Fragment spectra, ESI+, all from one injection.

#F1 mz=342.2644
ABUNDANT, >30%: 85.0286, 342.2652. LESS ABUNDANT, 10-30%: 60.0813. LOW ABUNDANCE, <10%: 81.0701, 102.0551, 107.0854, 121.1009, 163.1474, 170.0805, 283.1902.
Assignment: Level 3: CAR 12:1 | C19H35NO4 | [M+H]+. The chain is known only by its carbons and double bonds. RT 300 s.
Fragment ions: 342.2652: C19H36NO4+ precursor; 283.1902: C16H27O4+ (C3H9N lost); 170.0805: C8H12NO3+; 102.0551: C4H8NO2+; 85.0286: C4H5O2+; 81.0701: C6H9+; 60.0813: C3H10N+

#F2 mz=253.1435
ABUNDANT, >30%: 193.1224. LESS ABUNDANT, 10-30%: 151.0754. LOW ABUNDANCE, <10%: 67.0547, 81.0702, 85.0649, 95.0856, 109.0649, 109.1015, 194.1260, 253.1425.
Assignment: Composition C14H21O4+; not identified further. (p = 0.99). RT 301 s.
Fragment ions: 253.1425: C14H21O4+ precursor; 193.1224: C12H17O2+ (C2H4O2 lost); 151.0754: C9H11O2+; 109.1015: C8H13+; 109.0649: C7H9O+; 95.0856: C7H11+; 85.0649: C5H9O+; 81.0702: C6H9+; 67.0547: C5H7+

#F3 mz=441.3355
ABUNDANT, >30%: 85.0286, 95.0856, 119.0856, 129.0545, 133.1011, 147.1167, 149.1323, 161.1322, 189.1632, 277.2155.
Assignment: Composition C29H45O3+; not identified further. (p = 1.00). RT 319 s.
Fragment ions: 277.2155: C18H29O2+; 189.1632: C14H21+; 161.1322: C12H17+; 149.1323: C11H17+; 147.1167: C11H15+; 133.1011: C10H13+; 129.0545: C6H9O3+; 119.0856: C9H11+; 95.0856: C7H11+; 85.0286: C4H5O2+

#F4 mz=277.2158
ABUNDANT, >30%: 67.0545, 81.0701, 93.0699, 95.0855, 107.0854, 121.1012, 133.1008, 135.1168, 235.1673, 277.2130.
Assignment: C18H30O3, seen as [M+H-H2O]+: FA 18:3;O. Only the carbons, unsaturation and extra oxygens of the chain are known. Class: fatty acid. RT 324 s.
Fragment ions: 277.2130: C18H29O2+ precursor; 135.1168: C10H15+; 133.1008: C10H13+; 121.1012: C9H13+; 107.0854: C8H11+; 95.0855: C7H11+; 93.0699: C7H9+; 81.0701: C6H9+; 67.0545: C5H7+

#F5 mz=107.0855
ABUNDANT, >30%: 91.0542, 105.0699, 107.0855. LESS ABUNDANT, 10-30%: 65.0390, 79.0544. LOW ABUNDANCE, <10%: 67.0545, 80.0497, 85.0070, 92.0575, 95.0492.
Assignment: Composition C8H11+; not identified further. (p = 1.00). RT 334 s.
Fragment ions: 107.0855: C8H11+ precursor; 91.0542: C7H7+ (CH4 lost); 79.0544: C6H7+ (C2H4 lost); 67.0545: C5H7+ (C3H4 lost); 65.0390: C5H5+ (C3H6 lost)

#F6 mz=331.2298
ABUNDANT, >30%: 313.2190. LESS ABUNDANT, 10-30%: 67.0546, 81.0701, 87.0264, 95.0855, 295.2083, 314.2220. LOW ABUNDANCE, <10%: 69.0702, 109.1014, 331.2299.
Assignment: Tentative composition C18H35O3S+. (p = 0.81). RT 339 s.
Fragment ions: 331.2299: C18H35O3S+ precursor; 313.2190: C18H33O2S+ (H2O lost); 295.2083: C18H31OS+ (2 H2O lost); 109.1014: C8H13+; 95.0855: C7H11+; 87.0264: C4H7S+; 81.0701: C6H9+; 69.0702: C5H9+; 67.0546: C5H7+

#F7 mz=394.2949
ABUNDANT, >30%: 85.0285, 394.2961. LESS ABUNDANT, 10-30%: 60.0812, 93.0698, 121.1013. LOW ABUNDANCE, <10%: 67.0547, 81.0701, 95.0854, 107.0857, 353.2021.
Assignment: Composition C23H40NO4+; not identified further. Class: Fatty Acyls. (p = 1.00). RT 342 s.
Fragment ions: 394.2961: C23H40NO4+ precursor; 121.1013: C9H13+; 107.0857: C8H11+; 95.0854: C7H11+; 93.0698: C7H9+; 85.0285: C4H5O2+; 81.0701: C6H9+; 67.0547: C5H7+; 60.0812: C3H10N+

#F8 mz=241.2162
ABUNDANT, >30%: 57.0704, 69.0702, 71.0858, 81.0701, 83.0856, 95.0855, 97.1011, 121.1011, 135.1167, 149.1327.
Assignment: Level 3: related to FA 14:1, with +CH2 (+14.0157 Da). Likely C15H28O2, observed as [M+H]+. Suggests one more CH2 (methylated form or homolog). RT 347 s.
Fragment ions: 121.1011: C9H13+; 97.1011: C7H13+; 95.0855: C7H11+; 83.0856: C6H11+; 81.0701: C6H9+; 71.0858: C5H11+; 69.0702: C5H9+; 57.0704: C4H9+

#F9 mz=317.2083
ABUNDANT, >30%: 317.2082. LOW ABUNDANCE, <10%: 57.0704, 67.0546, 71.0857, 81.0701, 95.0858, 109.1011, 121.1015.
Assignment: C18H30NaO3+; most likely C18H30O3 as [M+Na]+. No structure assigned. Another ion of the same compound would help confirm this. (p = 0.91). RT 361 s.
Fragment ions: 317.2082: C18H30NaO3+ precursor; 121.1015: C9H13+; 109.1011: C8H13+; 95.0858: C7H11+; 81.0701: C6H9+; 71.0857: C5H11+; 67.0546: C5H7+; 57.0704: C4H9+

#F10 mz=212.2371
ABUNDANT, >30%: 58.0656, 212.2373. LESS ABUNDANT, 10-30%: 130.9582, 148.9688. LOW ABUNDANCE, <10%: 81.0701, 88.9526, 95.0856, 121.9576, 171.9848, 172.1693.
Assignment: Composition C14H30N+; not identified further. (p = 0.96). RT 373 s.
Fragment ions: 212.2373: C14H30N+ precursor; 95.0856: C7H11+; 81.0701: C6H9+; 58.0656: C3H8N+

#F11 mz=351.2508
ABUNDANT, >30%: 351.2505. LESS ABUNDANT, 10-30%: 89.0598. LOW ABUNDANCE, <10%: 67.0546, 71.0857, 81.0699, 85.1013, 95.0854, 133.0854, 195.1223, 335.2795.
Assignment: C19H36NaO4+; most likely C19H36O4 as [M+Na]+. No structure assigned. (p = 0.90). RT 379 s.
Fragment ions: 351.2505: C19H36NaO4+ precursor; 95.0854: C7H11+; 85.1013: C6H13+; 81.0699: C6H9+; 71.0857: C5H11+; 67.0546: C5H7+

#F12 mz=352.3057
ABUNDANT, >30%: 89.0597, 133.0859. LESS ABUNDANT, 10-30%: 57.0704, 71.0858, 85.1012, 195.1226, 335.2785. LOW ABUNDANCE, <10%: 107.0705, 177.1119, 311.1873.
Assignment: C18H42NO5+; most likely C18H38O5 as [M+NH4]+. No structure assigned. Class: Organooxygen compounds. (p = 0.96). RT 382 s.
Possible structures for C18H38O5 [M+NH4]+ (probability): 2-[2-[2-(2-decoxyethoxy)ethoxy]ethoxy]ethanol, CCCCCCCCCCOCCOCCOCCOCCO 37%; 2-[2-[2-[2-(8-methylnonoxy)ethoxy]ethoxy]ethoxy]ethanol, CC(C)CCCCCCCOCCOCCOCCOCCO 5%; something else 58%
Fragment ions: 335.2785: C18H39O5+ (NH3 lost); 195.1226: C8H19O5+; 107.0705: C4H11O3+; 85.1012: C6H13+; 71.0858: C5H11+; 57.0704: C4H9+

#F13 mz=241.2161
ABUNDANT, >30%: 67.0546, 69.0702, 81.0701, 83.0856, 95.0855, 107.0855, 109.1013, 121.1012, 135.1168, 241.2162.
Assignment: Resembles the [M+H]+ spectrum of FA 14:1 (m/z 227.2006); the precursor differs by +CH2. So [M+H]+ of C15H28O2. Probably one more CH2 (methylated form or homolog); the site is not known. The scaffold is a hypothesis. RT 387 s.
Fragment ions: 241.2162: C15H29O2+ precursor; 121.1012: C9H13+; 109.1013: C8H13+; 107.0855: C8H11+; 95.0855: C7H11+; 83.0856: C6H11+; 81.0701: C6H9+; 69.0702: C5H9+; 67.0546: C5H7+

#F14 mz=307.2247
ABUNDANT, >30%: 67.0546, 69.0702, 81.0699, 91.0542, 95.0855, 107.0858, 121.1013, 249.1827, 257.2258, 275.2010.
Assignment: Composition C17H32NaO3+; not identified further. Another ion of the same compound would help confirm this. (p = 0.97). RT 389 s.
Fragment ions: 249.1827: C14H26NaO2+ (C3H6O lost); 121.1013: C9H13+; 107.0858: C8H11+; 95.0855: C7H11+; 91.0542: C7H7+; 81.0699: C6H9+; 69.0702: C5H9+; 67.0546: C5H7+

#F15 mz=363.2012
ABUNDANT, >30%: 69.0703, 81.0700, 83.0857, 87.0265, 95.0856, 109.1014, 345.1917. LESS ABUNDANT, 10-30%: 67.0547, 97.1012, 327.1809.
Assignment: Formula only (level 4): C17H30O8, [M+H]+. RT 401 s.
Fragment ions: 345.1917: C17H29O7+ (H2O lost); 327.1809: C17H27O6+ (2 H2O lost); 109.1014: C8H13+; 97.1012: C7H13+; 95.0856: C7H11+; 83.0857: C6H11+; 81.0700: C6H9+; 69.0703: C5H9+; 67.0547: C5H7+

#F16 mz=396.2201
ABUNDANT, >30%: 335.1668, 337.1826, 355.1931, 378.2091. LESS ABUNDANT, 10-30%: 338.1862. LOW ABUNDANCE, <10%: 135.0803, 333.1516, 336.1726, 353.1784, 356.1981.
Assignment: Level 4: C21H34NO4S+. RT 412 s.
Fragment ions: 378.2091: C21H32NO3S+ (H2O lost); 355.1931: C19H31O4S+ (C2H3N lost); 353.1784: C19H29O4S+ (C2H5N lost); 337.1826: C19H29O3S+ (C2H5NO lost); 335.1668: C19H27O3S+ (C2H7NO lost); 333.1516: C19H25O3S+ (C2H9NO lost); 135.0803: C9H11O+

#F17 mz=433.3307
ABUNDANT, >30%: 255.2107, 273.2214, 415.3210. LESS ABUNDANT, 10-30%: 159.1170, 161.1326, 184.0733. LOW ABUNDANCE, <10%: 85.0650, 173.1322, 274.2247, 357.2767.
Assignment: Composition C27H45O4+; not identified further. (p = 1.00). RT 412 s.
Fragment ions: 415.3210: C27H43O3+ (H2O lost); 273.2214: C19H29O+; 255.2107: C19H27+; 184.0733: C9H12O4+•; 173.1322: C13H17+; 161.1326: C12H17+; 159.1170: C12H15+; 85.0650: C5H9O+

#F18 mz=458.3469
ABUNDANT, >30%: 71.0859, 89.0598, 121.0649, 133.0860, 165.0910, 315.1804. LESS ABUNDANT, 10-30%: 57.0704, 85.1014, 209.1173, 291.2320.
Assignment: Composition C25H48NO6+; not identified further. Class: Benzene and substituted derivatives. (p = 1.00). RT 419 s.
Fragment ions: 315.1804: C16H27O6+; 209.1173: C12H17O3+; 165.0910: C10H13O2+; 121.0649: C8H9O+; 85.1014: C6H13+; 71.0859: C5H11+; 57.0704: C4H9+

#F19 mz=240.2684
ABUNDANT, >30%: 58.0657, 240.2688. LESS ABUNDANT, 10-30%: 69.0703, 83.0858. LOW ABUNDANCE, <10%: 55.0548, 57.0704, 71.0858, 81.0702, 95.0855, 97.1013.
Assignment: Composition C16H34N+; not identified further. (p = 1.00). RT 419 s.
Fragment ions: 240.2688: C16H34N+ precursor; 97.1013: C7H13+; 95.0855: C7H11+; 83.0858: C6H11+; 81.0702: C6H9+; 71.0858: C5H11+; 69.0703: C5H9+; 58.0657: C3H8N+; 57.0704: C4H9+; 55.0548: C4H7+

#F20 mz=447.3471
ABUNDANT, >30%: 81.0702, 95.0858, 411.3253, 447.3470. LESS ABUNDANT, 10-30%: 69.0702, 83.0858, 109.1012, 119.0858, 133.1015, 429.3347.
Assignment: Composition C28H47O4+; not identified further. (p = 0.97). RT 425 s.
Fragment ions: 447.3470: C28H47O4+ precursor; 411.3253: C28H43O2+ (2 H2O lost); 133.1015: C10H13+; 119.0858: C9H11+; 109.1012: C8H13+; 95.0858: C7H11+; 83.0858: C6H11+; 81.0702: C6H9+; 69.0702: C5H9+

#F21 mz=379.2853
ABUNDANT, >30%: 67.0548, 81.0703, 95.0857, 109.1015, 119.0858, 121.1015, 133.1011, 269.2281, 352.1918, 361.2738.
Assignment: Composition C23H39O4+; not identified further. Class: Glycerolipids. (p = 0.99). RT 447 s.
Fragment ions: 361.2738: C23H37O3+ (H2O lost); 133.1011: C10H13+; 121.1015: C9H13+; 119.0858: C9H11+; 109.1015: C8H13+; 95.0857: C7H11+; 81.0703: C6H9+; 67.0548: C5H7+

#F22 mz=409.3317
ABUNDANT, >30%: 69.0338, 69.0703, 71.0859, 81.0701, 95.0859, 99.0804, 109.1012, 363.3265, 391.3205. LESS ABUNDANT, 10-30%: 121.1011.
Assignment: Composition C25H45O4+; not identified further. (p = 0.99). RT 449 s.
Fragment ions: 391.3205: C25H43O3+ (H2O lost); 363.3265: C24H43O2+ (CH2O2 lost); 121.1011: C9H13+; 109.1012: C8H13+; 99.0804: C6H11O+; 95.0859: C7H11+; 81.0701: C6H9+; 71.0859: C5H11+; 69.0703: C5H9+; 69.0338: C4H5O+

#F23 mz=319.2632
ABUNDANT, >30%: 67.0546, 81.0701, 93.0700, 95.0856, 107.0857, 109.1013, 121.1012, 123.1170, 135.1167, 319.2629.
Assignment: Composition C21H35O2+; not identified further. (p = 1.00). RT 463 s.
Fragment ions: 319.2629: C21H35O2+ precursor; 135.1167: C10H15+; 123.1170: C9H15+; 121.1012: C9H13+; 109.1013: C8H13+; 107.0857: C8H11+; 95.0856: C7H11+; 93.0700: C7H9+; 81.0701: C6H9+; 67.0546: C5H7+

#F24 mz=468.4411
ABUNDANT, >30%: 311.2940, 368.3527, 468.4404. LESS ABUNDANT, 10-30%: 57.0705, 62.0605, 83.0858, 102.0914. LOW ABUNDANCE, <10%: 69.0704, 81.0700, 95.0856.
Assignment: C29H58NO3+; most likely C29H57NO3 as [M+H]+. No structure assigned. (p = 0.93). RT 482 s.
Possible structures for C29H57NO3 [M+H]+ (probability): CCCCCCCCCCCCCCCCCC(=O)OCCN1C(C)(C)CC(O)CC1(C)C 49%; something else 51%
Fragment ions: 468.4404: C29H58NO3+ precursor; 368.3527: C23H46NO2+; 311.2940: C20H39O2+; 102.0914: C5H12NO+; 95.0856: C7H11+; 83.0858: C6H11+; 81.0700: C6H9+; 69.0704: C5H9+; 62.0605: C2H8NO+; 57.0705: C4H9+

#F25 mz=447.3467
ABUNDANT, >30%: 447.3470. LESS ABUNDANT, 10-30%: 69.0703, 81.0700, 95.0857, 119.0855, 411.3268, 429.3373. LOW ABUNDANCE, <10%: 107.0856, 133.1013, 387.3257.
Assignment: Level 3: related to the [M+H-H2O]+ ion of cholestan-6-oxo-3,5-diol (LMST01010126), CC(C)CCCC(C)C1CCC2C3CC(=O)C4(O)CC(O)CCC4(C)C3CCC12C, with +CH2O2 (+46.0055 Da). That gives C28H47O4+. Treat the relationship as a lead only. RT 494 s.
Fragment ions: 447.3470: C28H47O4+ precursor; 429.3373: C28H45O3+ (H2O lost); 411.3268: C28H43O2+ (2 H2O lost); 133.1013: C10H13+; 119.0855: C9H11+; 107.0856: C8H11+; 95.0857: C7H11+; 81.0700: C6H9+; 69.0703: C5H9+

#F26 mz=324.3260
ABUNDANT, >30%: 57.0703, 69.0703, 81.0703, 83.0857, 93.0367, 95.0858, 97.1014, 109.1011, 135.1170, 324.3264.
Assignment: Composition C21H42NO+; not identified further. (p = 0.99). RT 527 s.
Fragment ions: 324.3264: C21H42NO+ precursor; 135.1170: C10H15+; 109.1011: C8H13+; 97.1014: C7H13+; 95.0858: C7H11+; 83.0857: C6H11+; 81.0703: C6H9+; 69.0703: C5H9+; 57.0703: C4H9+

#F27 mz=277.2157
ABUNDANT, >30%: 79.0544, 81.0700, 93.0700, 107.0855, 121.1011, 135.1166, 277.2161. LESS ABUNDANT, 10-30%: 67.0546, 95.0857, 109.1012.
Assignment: C18H30O3, seen as [M+H-H2O]+: FA 18:3;O. The places of the oxygens and of any double bond are not determined. Compound class: fatty acid. RT 532 s.
Fragment ions: 277.2161: C18H29O2+ precursor; 135.1166: C10H15+; 121.1011: C9H13+; 109.1012: C8H13+; 107.0855: C8H11+; 95.0857: C7H11+; 93.0700: C7H9+; 81.0700: C6H9+; 79.0544: C6H7+; 67.0546: C5H7+

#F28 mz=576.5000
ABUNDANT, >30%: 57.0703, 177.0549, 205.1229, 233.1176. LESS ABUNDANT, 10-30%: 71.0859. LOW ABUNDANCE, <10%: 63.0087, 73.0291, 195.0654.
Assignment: C36H66NO4+; most likely C36H62O4 as [M+NH4]+. No structure assigned. (p = 0.94). RT 647 s.
Fragment ions: 233.1176: C14H17O3+; 205.1229: C13H17O2+; 195.0654: C10H11O4+; 177.0549: C10H9O3+; 73.0291: C3H5O2+; 71.0859: C5H11+; 63.0087: CH3O3+; 57.0703: C4H9+

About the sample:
Organism: Mus musculus
Instrument: Q Exactive
This injection: strain: C57BL/6N; material: serum; method: C18 reverse phase, positive mode, Q Exactive; extract: methanol-water (4:1); treatment: sleep deprivation
Dataset: ONR Primary - plasma
